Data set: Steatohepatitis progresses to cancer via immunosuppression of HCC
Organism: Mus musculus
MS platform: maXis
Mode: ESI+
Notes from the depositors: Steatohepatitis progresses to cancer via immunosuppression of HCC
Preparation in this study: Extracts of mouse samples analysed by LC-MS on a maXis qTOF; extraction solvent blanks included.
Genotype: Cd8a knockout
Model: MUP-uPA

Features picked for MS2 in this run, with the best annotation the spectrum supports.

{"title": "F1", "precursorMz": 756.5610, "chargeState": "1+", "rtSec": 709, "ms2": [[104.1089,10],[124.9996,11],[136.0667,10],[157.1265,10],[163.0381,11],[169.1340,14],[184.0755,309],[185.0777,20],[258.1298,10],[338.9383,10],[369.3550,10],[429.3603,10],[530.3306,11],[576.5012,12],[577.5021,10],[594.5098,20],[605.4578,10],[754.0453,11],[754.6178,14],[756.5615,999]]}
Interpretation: PC 34:3, C42H78NO8P, [M+H]+; phosphatidylcholine by its class-specific fragments. Only the total of carbons and double bonds is known.

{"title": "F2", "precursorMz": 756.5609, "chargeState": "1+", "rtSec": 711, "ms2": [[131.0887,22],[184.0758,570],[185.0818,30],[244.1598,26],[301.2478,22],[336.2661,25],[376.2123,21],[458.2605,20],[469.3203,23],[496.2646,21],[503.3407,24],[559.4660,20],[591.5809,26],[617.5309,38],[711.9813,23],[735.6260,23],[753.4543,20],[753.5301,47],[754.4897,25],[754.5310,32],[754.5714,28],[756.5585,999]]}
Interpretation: Lipid: PC 34:3 (C42H78NO8P, [M+H]+). Only the total of carbons and double bonds is known.
Peaks:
- 336.2661 C17H39NO3P+
- 591.5809 C39H75O3+ loss of C3H4NO5P
- 756.5585 C42H79NO8P+ (precursor)

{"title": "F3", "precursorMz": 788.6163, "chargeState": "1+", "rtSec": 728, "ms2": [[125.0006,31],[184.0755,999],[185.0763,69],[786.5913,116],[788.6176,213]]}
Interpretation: Lipid: PC 36:1 (C44H86NO8P, [M+H]+). Only the total of carbons and double bonds is known.

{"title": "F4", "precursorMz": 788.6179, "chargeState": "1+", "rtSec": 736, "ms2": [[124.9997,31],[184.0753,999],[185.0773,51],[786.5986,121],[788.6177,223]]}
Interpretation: phosphatidylcholine; PC 36:1; C44H86NO8P; [M+H]+.

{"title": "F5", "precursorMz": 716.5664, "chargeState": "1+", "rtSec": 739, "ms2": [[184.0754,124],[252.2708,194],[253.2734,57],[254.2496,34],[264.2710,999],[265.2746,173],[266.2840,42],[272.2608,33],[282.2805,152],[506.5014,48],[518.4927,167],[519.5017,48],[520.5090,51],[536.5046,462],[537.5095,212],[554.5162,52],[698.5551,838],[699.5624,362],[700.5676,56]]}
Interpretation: Ion C40H78NO9+, likely [M+H]+ of C40H77NO9; structure open. Likely class: Sphingolipids.
Peaks:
- 184.0754 C12H10NO+
- 252.2708 C17H34N+
- 264.2710 C18H34N+
- 266.2840 C18H36N+
- 282.2805 C18H36NO+
- 506.5014 C33H64NO2+
- 518.4927 C34H64NO2+ loss of C6H14O7
- 520.5090 C34H66NO2+ loss of C6H12O7
- 536.5046 C34H66NO3+ loss of C6H12O6
- 554.5162 C34H68NO4+ loss of C6H10O5
- 698.5551 C40H76NO8+ loss of H2O

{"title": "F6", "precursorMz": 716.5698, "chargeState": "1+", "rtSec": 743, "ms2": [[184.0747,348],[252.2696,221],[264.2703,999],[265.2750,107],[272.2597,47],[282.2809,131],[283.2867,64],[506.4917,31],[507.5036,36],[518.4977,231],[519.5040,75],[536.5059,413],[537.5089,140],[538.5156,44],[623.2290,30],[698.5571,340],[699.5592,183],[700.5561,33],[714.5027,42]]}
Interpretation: Level 3: C40H77NO9 | [M+H]+ | HexCer 34:1;O3 or isomer. (hexosylceramide).
Peaks:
- 252.2696 C17H34N+
- 264.2703 C18H34N+
- 282.2809 C18H36NO+
- 506.4917 C33H64NO2+
- 518.4977 C34H64NO2+ loss of C6H14O7
- 536.5059 C34H66NO3+ loss of C6H12O6

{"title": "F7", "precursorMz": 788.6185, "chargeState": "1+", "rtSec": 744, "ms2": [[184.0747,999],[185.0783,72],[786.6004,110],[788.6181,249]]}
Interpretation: Fragments are those of a phosphatidylcholine. Mass fits PC 36:1, C44H86NO8P, as [M+H]+. Sum composition; the individual chains are not resolved.

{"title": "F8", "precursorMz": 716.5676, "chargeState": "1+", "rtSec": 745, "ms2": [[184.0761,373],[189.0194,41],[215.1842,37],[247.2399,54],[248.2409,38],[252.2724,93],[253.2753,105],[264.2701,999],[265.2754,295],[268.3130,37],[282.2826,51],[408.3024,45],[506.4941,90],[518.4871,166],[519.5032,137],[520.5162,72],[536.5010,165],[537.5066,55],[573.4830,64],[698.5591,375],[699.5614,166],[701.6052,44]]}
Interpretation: C40H77NO9, [M+H]+: HexCer 34:1;O3 or an isomer (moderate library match). Sum composition; the individual chains are not resolved. (hexosylceramide).
Peaks:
- 184.0761 C12H10NO+
- 252.2724 C17H34N+
- 264.2701 C18H34N+
- 282.2826 C18H36NO+
- 506.4941 C33H64NO2+
- 520.5162 C34H66NO2+ loss of C6H12O7
- 536.5010 C34H66NO3+ loss of C6H12O6
- 698.5591 C40H76NO8+ loss of H2O

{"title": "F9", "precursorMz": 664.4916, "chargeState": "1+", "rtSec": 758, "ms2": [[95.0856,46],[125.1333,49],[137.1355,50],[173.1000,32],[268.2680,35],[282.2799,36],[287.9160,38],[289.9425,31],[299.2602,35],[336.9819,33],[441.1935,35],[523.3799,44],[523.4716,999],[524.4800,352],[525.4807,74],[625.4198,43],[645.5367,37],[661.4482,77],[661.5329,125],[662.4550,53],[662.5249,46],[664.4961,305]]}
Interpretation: phosphatidylethanolamine; PE 30:0; C35H70NO8P; [M+H]+.
Peaks:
- 95.0856 C7H11+
- 125.1333 C9H17+
- 523.3799 C27H56O7P+ loss of C8H15NO
- 523.4716 C33H63O4+ loss of C2H8NO4P
- 664.4961 C35H71NO8P+ (precursor)

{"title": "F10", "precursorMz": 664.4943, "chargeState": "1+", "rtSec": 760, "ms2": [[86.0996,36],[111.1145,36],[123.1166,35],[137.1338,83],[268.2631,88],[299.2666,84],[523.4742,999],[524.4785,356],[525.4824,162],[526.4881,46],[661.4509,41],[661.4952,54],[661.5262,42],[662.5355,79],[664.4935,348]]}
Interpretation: phosphatidylethanolamine; PE 30:0; C35H70NO8P; [M+H]+.
Peaks:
- 137.1338 C10H17+
- 268.2631 C17H34NO+
- 523.4742 C33H63O4+ loss of C2H8NO4P
- 664.4935 C35H71NO8P+ (precursor)

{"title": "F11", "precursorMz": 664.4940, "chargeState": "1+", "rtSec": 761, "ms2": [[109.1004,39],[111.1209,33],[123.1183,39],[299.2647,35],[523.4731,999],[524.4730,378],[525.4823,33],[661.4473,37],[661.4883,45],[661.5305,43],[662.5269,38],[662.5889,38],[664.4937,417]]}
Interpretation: Fragments are those of a phosphatidylethanolamine. Mass fits PE 30:0, C35H70NO8P, as [M+H]+. Only the total of carbons and double bonds is known.
Peaks:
- 523.4731 C33H63O4+ loss of C2H8NO4P
- 524.4730 C32H62NO4+ loss of C3H9O4P
- 664.4937 C35H71NO8P+ (precursor)

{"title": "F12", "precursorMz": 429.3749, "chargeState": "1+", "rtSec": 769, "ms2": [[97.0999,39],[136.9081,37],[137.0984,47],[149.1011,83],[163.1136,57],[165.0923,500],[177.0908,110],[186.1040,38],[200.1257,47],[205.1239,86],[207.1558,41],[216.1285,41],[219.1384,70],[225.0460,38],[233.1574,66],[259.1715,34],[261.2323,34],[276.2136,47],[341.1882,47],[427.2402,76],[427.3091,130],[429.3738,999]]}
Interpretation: Composition C29H49O2+; not identified further.
Peaks:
- 97.0999 C7H13+
- 137.0984 C9H13O+
- 163.1136 C11H15O+
- 165.0923 C10H13O2+
- 177.0908 C11H13O2+
- 205.1239 C13H17O2+
- 219.1384 C14H19O2+
- 233.1574 C15H21O2+ loss of C14H28
- 259.1715 C17H23O2+ loss of C12H26
- 429.3738 C29H49O2+ (precursor)

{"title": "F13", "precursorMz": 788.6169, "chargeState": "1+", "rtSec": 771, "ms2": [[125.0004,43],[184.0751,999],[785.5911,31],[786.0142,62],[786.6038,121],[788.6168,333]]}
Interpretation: PC 36:1, C44H86NO8P, [M+H]+; phosphatidylcholine by its class-specific fragments.
Peaks:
- 125.0004 C2H6O4P+
- 788.6168 C44H87NO8P+ (precursor)

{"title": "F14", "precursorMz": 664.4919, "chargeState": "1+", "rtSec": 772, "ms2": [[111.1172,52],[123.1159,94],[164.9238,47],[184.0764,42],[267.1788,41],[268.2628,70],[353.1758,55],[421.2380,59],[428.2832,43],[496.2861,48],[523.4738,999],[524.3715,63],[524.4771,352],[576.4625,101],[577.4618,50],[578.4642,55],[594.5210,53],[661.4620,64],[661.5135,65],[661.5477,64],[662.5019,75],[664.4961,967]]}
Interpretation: Level 3: PE 30:0 | C35H70NO8P | [M+H]+.
Peaks:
- 111.1172 C8H15+
- 123.1159 C9H15+
- 268.2628 C17H34NO+
- 421.2380 C20H38O7P+
- 428.2832 C19H43NO7P+
- 523.4738 C33H63O4+ loss of C2H8NO4P
- 524.3715 C26H55NO7P+ loss of C9H16O
- 577.4618 C32H66O6P+ loss of C3H5NO2
- 664.4961 C35H71NO8P+ (precursor)

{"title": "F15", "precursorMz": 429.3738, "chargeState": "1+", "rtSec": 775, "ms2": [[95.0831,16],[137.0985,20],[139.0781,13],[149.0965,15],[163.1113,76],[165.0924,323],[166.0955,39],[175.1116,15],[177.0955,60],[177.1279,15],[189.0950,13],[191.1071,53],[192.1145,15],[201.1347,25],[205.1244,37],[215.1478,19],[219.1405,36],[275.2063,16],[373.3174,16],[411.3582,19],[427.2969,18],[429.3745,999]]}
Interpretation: Composition C29H49O2+; not identified further. Likely class: Prenol lipids.
Chance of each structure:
- Cc1c(C)c2c(c(C)c1O)C=CC(C)(CCCC(C)CCCC(C)CCCC(C)C)O2 as [M+H]+ (12%)
- Tocopherylquinone, CC1=C(C)C(=O)C(CCC(C)(O)CCCC(C)CCCC(C)CCCC(C)C)=C(C)C1=O as [M+H-H2O]+ (9%)
- Cc1c(C)c2c(c(C)c1O)CCC(C)(CCCC(C)CCCC(C)CCCC(C)(C)O)O2 as [M+H-H2O]+ (4%)
- 13-hydroxy-alpha-tocopherol, Cc1c(C)c2c(c(C)c1O)CCC(C)(CCCC(C)CCCC(C)CCCC(C)CO)O2 as [M+H-H2O]+ (3%)
- something else (72%)
Peaks:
- 137.0985 C9H13O+
- 149.0965 C10H13O+
- 163.1113 C11H15O+
- 165.0924 C10H13O2+
- 175.1116 C12H15O+
- 177.1279 C12H17O+
- 191.1071 C12H15O2+
- 205.1244 C13H17O2+
- 219.1405 C14H19O2+
- 429.3745 C29H49O2+ (precursor)

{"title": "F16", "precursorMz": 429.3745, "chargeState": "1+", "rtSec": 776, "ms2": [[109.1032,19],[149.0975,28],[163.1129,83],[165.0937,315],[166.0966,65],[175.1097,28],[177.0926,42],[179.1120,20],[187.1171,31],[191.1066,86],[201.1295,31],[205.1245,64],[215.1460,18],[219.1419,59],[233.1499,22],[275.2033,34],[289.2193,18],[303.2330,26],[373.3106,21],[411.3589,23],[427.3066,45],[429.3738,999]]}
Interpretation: Composition C29H49O2+; not identified further.
Peaks:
- 109.1032 C8H13+
- 149.0975 C10H13O+
- 163.1129 C11H15O+
- 165.0937 C10H13O2+
- 177.0926 C11H13O2+
- 191.1066 C12H15O2+
- 201.1295 C14H17O+
- 205.1245 C13H17O2+
- 215.1460 C15H19O+
- 275.2033 C18H27O2+ loss of C11H22
- 289.2193 C19H29O2+ loss of C10H20
- 303.2330 C20H31O2+ loss of C9H18
- 373.3106 C25H41O2+ loss of C4H8
- 429.3738 C29H49O2+ (precursor)

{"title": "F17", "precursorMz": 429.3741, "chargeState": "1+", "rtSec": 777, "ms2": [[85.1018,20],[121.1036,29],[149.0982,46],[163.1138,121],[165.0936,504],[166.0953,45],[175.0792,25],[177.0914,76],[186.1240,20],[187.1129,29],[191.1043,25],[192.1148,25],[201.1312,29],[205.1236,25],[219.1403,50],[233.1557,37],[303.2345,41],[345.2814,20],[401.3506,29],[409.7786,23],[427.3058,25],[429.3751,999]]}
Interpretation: Composition C29H49O2+; not identified further. Likely class: Prenol lipids.
Chance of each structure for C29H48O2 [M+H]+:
- Cc1c(C)c2c(c(C)c1O)CCC(C)(C=CCC(C)CCCC(C)CCCC(C)C)O2 (26%)
- something else (74%)
Peaks:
- 121.1036 C9H13+
- 149.0982 C10H13O+
- 163.1138 C11H15O+
- 165.0936 C10H13O2+
- 177.0914 C11H13O2+
- 187.1129 C13H15O+
- 205.1236 C13H17O2+
- 219.1403 C14H19O2+
- 233.1557 C15H21O2+ loss of C14H28
- 303.2345 C20H31O2+ loss of C9H18
- 429.3751 C29H49O2+ (precursor)

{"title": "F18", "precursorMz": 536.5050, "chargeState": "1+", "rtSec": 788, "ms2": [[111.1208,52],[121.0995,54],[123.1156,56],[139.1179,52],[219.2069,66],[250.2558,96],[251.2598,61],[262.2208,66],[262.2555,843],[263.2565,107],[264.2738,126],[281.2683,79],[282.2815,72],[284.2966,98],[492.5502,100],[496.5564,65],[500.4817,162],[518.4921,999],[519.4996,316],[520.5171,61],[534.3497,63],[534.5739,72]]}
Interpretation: Ion C34H66NO3+, likely [M+H]+ of C34H65NO3; structure open. Likely class: Sphingolipids.
Peaks:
- 123.1156 C9H15+
- 250.2558 C17H32N+
- 262.2208 C17H28NO+
- 262.2555 C18H32N+
- 282.2815 C18H36NO+
- 284.2966 C18H38NO+
- 500.4817 C34H62NO+ loss of 2 H2O
- 518.4921 C34H64NO2+ loss of H2O

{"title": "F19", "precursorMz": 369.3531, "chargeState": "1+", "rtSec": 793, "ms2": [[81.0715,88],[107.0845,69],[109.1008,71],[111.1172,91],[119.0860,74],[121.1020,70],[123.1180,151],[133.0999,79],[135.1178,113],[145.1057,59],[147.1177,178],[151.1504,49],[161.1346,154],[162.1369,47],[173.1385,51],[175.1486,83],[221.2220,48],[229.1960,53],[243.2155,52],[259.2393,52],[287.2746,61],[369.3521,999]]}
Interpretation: Composition C27H45+; not identified further. Likely class: Steroids and steroid derivatives.
Peaks:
- 81.0715 C6H9+
- 107.0845 C8H11+
- 109.1008 C8H13+
- 111.1172 C8H15+
- 119.0860 C9H11+
- 121.1020 C9H13+
- 123.1180 C9H15+
- 135.1178 C10H15+
- 147.1177 C11H15+
- 151.1504 C11H19+
- 161.1346 C12H17+
- 175.1486 C13H19+ loss of C14H26
- 229.1960 C17H25+ loss of C10H20
- 287.2746 C21H35+ loss of C6H10
- 369.3521 C27H45+ (precursor)

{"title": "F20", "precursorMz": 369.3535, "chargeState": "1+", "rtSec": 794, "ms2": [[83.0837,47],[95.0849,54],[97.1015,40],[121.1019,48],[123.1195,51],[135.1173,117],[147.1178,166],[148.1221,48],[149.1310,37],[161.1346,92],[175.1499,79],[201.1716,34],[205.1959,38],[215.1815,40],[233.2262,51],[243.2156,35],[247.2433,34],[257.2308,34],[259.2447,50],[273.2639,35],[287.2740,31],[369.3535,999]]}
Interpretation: Composition C27H45+; not identified further. Likely class: Steroids and steroid derivatives.
Peaks:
- 95.0849 C7H11+
- 97.1015 C7H13+
- 121.1019 C9H13+
- 135.1173 C10H15+
- 147.1178 C11H15+
- 161.1346 C12H17+
- 175.1499 C13H19+ loss of C14H26
- 205.1959 C15H25+ loss of C12H20
- 215.1815 C16H23+ loss of C11H22
- 233.2262 C17H29+ loss of C10H16
- 247.2433 C18H31+ loss of C9H14
- 257.2308 C19H29+ loss of C8H16
- 259.2447 C19H31+ loss of C8H14
- 287.2740 C21H35+ loss of C6H10
- 369.3535 C27H45+ (precursor)

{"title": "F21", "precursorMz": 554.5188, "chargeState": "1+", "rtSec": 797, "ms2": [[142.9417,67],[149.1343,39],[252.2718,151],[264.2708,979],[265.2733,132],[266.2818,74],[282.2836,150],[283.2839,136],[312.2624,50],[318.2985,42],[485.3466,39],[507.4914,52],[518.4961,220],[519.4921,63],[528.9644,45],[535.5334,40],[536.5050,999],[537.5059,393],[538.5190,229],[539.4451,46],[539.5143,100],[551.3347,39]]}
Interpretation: Ion C34H68NO4+, likely [M+H]+ of C34H67NO4; structure open. Likely class: Organooxygen compounds.
Peaks:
- 252.2718 C17H34N+
- 264.2708 C18H34N+
- 282.2836 C18H36NO+
- 318.2985 C18H40NO3+
- 518.4961 C34H64NO2+ loss of 2 H2O
- 536.5050 C34H66NO3+ loss of H2O

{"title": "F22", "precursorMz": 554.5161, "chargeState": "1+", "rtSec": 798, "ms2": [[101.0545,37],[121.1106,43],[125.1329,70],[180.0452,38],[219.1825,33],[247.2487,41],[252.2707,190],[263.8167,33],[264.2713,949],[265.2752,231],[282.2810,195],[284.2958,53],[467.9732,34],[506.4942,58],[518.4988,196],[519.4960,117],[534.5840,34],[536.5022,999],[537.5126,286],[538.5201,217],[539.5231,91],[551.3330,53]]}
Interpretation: Ion C34H68NO4+, likely [M+H]+ of C34H67NO4; structure open. Likely class: Organooxygen compounds.
Peaks:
- 125.1329 C9H17+
- 252.2707 C17H34N+
- 264.2713 C18H34N+
- 282.2810 C18H36NO+
- 284.2958 C18H38NO+
- 506.4942 C33H64NO2+ loss of CH4O2
- 518.4988 C34H64NO2+ loss of 2 H2O
- 536.5022 C34H66NO3+ loss of H2O

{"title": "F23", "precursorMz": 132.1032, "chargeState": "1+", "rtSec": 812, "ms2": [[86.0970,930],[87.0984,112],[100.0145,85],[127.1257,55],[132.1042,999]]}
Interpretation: Ion C6H14NO2+, likely [M+H]+ of C6H13NO2; structure open. Likely class: Carboxylic acids and derivatives.
Chance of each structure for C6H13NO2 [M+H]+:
- Leucine, CC(C)CC(N)C(=O)O (27%)
- something else (73%)
Peaks:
- 86.0970 C5H12N+ loss of CH2O2
- 132.1042 C6H14NO2+ (precursor)

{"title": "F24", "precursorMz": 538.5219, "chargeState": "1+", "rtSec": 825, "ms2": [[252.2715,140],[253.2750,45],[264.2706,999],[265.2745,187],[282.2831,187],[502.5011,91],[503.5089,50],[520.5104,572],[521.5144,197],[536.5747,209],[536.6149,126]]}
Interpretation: Cer 18:1;O2/16:0, C34H67NO3, [M+H]+; ceramide by its class-specific fragments. Double-bond positions are not determined.
Peaks:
- 252.2715 C17H34N+
- 264.2706 C18H34N+
- 282.2831 C18H36NO+
- 502.5011 C34H64NO+ loss of 2 H2O
- 520.5104 C34H66NO2+ loss of H2O
